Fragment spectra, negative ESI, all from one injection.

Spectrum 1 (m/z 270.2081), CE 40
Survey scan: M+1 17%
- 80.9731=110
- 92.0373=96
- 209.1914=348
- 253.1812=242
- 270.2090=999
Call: The ion is C15H28NO3-. RT 12.0 min.
Peak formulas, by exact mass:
- m/z 270.2090 precursor
- m/z 253.1812 C15H25O3- (loss of NH3)
- m/z 209.1914 C14H25O- (loss of CH3NO2)

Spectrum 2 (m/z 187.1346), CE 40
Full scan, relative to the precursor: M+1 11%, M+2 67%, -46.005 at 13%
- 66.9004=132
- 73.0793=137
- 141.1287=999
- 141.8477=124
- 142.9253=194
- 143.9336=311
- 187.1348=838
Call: The ion is C10H19O3-. RT 11.9 min.
Peak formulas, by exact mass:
- m/z 187.1348 precursor
- m/z 141.1287 C9H17O- (loss of CH2O2)

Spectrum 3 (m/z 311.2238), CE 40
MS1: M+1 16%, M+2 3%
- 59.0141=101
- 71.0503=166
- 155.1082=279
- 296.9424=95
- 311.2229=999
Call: The ion is C18H31O4-. RT 13.3 min.
Peak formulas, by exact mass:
- m/z 311.2229 precursor
- m/z 155.1082 C9H15O2- (loss of C9H16O2)
- m/z 71.0503 C4H7O-
- m/z 59.0141 C2H3O2-

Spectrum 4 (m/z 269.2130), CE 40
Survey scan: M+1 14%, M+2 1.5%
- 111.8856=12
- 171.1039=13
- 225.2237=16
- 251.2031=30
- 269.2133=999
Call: The ion is C16H29O3-. RT 13.0 min.
Peak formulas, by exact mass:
- m/z 269.2133 precursor
- m/z 251.2031 C16H27O2- (loss of H2O)
- m/z 225.2237 C15H29O- (loss of CO2)
- m/z 171.1039 C9H15O3- (loss of C7H14)

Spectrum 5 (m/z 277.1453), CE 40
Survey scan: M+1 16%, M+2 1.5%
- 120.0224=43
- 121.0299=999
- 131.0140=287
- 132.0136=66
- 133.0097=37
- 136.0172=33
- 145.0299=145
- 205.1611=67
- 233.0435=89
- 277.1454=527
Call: Ion C16H21O4-, likely [M-H]- of C16H22O4; structure open. Likely class: Benzene and substituted derivatives. RT 13.0 min.
Peak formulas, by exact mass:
- m/z 277.1454 precursor
- m/z 205.1611 C14H21O- (loss of C2O3)
- m/z 145.0299 C9H5O2- (loss of C7H16O2)
- m/z 121.0299 C7H5O2- (loss of C9H16O2)
Candidates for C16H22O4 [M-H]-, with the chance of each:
- Mono(2-ethylhexyl) terephthalate, CCCCC(CC)COC(=O)c1ccc(C(=O)O)cc1, p=29%
- 3-(2-ethylhexoxycarbonyl)benzoic acid, CCCCC(CC)COC(=O)c1cccc(C(=O)O)c1, p=5%
- 4-octoxycarbonylbenzoic acid, CCCCCCCCOC(=O)c1ccc(C(=O)O)cc1, p=4%
- none of these, p=62%

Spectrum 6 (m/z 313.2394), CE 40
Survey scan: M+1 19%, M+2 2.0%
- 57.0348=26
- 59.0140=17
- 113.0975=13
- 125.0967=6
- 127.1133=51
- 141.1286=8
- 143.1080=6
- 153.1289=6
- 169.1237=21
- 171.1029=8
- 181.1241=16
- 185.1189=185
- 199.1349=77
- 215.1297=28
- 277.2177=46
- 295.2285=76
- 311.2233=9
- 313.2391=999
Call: Ion C18H33O4-, likely [M-H]- of C18H34O4; structure open. RT 12.9 min.
Peak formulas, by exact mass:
- m/z 313.2391 precursor
- m/z 295.2285 C18H31O3- (loss of H2O)
- m/z 277.2177 C18H29O2- (loss of 2 H2O)
- m/z 215.1297 C11H19O4- (loss of C7H14)
- m/z 199.1349 C11H19O3- (loss of C7H14O)
- m/z 185.1189 C10H17O3- (loss of C8H16O)
- m/z 181.1241 C11H17O2- (loss of C7H16O2)
- m/z 171.1029 C9H15O3- (loss of C9H18O)
- m/z 169.1237 C10H17O2- (loss of C8H16O2)
- m/z 141.1286 C9H17O- (loss of C9H16O3)
- m/z 127.1133 C8H15O- (loss of C10H18O3)
- m/z 113.0975 C7H13O-
- m/z 59.0140 C2H3O2-
- m/z 57.0348 C3H5O-
Candidates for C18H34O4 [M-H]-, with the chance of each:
- CCCCCCC1OC1C(O)CCCCCCCCC(=O)O (in silico), p=15%
- 8-[3-(1-hydroxyoctyl)oxiran-2-yl]octanoic acid, CCCCCCCC(O)C1OC1CCCCCCCC(=O)O, p=3%
- none of these, p=82%

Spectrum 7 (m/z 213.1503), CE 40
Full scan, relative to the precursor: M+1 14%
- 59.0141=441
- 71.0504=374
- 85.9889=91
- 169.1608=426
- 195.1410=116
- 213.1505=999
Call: Ion C12H21O3-, likely [M-H]- of C12H22O3; structure open. RT 12.3 min.
Peak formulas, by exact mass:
- m/z 213.1505 precursor
- m/z 169.1608 C11H21O- (loss of CO2)
- m/z 71.0504 C4H7O- (loss of C8H14O2)
- m/z 59.0141 C2H3O2- (loss of C10H18O)

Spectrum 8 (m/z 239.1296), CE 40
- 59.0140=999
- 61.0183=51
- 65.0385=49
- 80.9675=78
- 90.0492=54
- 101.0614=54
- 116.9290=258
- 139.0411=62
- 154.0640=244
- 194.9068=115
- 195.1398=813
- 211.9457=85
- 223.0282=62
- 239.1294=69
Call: The ion is C13H19O4-. RT 11.9 min.
Peak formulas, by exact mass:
- m/z 239.1294 precursor
- m/z 195.1398 C12H19O2- (loss of CO2)
- m/z 154.0640 C8H10O3-•
- m/z 139.0411 C7H7O3- (loss of C6H12O)
- m/z 101.0614 C5H9O2- (loss of C8H10O2)
- m/z 59.0140 C2H3O2- (loss of C11H16O2)

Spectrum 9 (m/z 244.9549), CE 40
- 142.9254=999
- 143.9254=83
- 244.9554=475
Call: Ion C5H5BrF3N2O-; neutral C5H6BrF3N2O, RDBE 2; structure open. RT 12.7 min.
Peak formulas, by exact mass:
- m/z 244.9554 precursor
- m/z 142.9254 C3BrN2- (loss of C2H5F3O)

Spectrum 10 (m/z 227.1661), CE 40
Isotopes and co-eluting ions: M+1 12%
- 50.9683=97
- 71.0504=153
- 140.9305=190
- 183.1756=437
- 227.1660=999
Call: The ion is C13H23O3-. RT 12.8 min.
Peak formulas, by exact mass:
- m/z 227.1660 precursor
- m/z 183.1756 C12H23O- (loss of CO2)
- m/z 71.0504 C4H7O- (loss of C9H16O2)

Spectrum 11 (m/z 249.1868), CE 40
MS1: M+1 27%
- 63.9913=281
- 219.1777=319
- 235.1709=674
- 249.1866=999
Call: The ion is C16H25O2-. RT 12.8 min.
Peak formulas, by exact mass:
- m/z 249.1866 precursor
- m/z 235.1709 C15H23O2- (loss of CH2)
Candidates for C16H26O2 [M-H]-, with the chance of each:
- C=C1C2(CCCC)CC(O)C13CCCCC23CO, p=12%
- none of these, p=88%

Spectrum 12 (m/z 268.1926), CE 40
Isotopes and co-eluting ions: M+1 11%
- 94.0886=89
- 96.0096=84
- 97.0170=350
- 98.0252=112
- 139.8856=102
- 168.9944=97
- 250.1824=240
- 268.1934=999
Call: The ion is C15H26NO3-. RT 12.6 min.
Peak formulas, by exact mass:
- m/z 268.1934 precursor
- m/z 250.1824 C15H24NO2- (loss of H2O)
- m/z 98.0252 C4H4NO2- (loss of C11H22O)
- m/z 97.0170 C4H3NO2-•
- m/z 96.0096 C4H2NO2- (loss of C11H24O)

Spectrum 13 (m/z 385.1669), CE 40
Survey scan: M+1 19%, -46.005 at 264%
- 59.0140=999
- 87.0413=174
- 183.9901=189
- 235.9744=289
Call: The ion is C22H25O6-. RT 12.6 min.
Peak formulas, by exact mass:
- m/z 59.0140 C2H3O2-

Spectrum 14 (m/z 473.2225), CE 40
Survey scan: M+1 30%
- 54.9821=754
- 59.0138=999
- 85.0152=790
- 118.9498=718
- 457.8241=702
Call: No confident match or formula. RT 13.1 min.

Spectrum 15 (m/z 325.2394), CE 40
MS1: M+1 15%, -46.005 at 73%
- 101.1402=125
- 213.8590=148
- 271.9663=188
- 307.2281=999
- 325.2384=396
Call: The ion is C19H33O4-. RT 12.7 min.
Peak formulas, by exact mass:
- m/z 325.2384 precursor
- m/z 307.2281 C19H31O3- (loss of H2O)

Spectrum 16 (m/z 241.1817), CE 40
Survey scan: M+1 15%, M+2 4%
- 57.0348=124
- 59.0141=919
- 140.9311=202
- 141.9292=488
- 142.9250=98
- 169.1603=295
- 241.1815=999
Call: Ion C14H25O3-, likely [M-H]- of C14H26O3; structure open. Likely class: Fatty Acyls. RT 13.0 min.
Peak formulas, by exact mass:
- m/z 241.1815 precursor
- m/z 169.1603 C11H21O- (loss of C3H4O2)
- m/z 59.0141 C2H3O2- (loss of C12H22O)
- m/z 57.0348 C3H5O- (loss of C11H20O2)
Candidates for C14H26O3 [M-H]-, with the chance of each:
- 5-oxotetradecanoic acid, CCCCCCCCCC(=O)CCCC(=O)O, p=48%
- 4,8-dimethyl-7-oxododecanoic acid, CCCCC(C)C(=O)CCC(C)CCC(=O)O, p=9%
- none of these, p=43%

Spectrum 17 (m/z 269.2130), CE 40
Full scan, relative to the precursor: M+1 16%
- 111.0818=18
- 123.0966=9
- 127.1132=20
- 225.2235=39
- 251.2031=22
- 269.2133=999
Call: The ion is C16H29O3-. Likely class: Fatty Acyls. RT 13.3 min.
Peak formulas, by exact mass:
- m/z 269.2133 precursor
- m/z 251.2031 C16H27O2- (loss of H2O)
- m/z 225.2235 C15H29O- (loss of CO2)
- m/z 127.1132 C8H15O- (loss of C8H14O2)
- m/z 111.0818 C7H11O- (loss of C9H18O2)

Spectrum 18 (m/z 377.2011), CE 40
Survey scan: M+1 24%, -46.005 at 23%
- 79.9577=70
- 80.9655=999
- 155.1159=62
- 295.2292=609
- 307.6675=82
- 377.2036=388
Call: The ion is C18H33O6S-. RT 12.0 min.
Peak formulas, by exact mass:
- m/z 377.2036 precursor
- m/z 295.2292 C18H31O3- (loss of H2O3S)
- m/z 80.9655 HO3S-

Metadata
Organism: Mus musculus
Acquired on: Thermo Q Exactive HF hybrid Orbitrap
Study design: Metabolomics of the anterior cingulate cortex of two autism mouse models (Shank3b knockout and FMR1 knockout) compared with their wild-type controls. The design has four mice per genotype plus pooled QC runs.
Sample: genotype: Shank3b knockout; material: anterior cingulate cortex; treatment: KO
Data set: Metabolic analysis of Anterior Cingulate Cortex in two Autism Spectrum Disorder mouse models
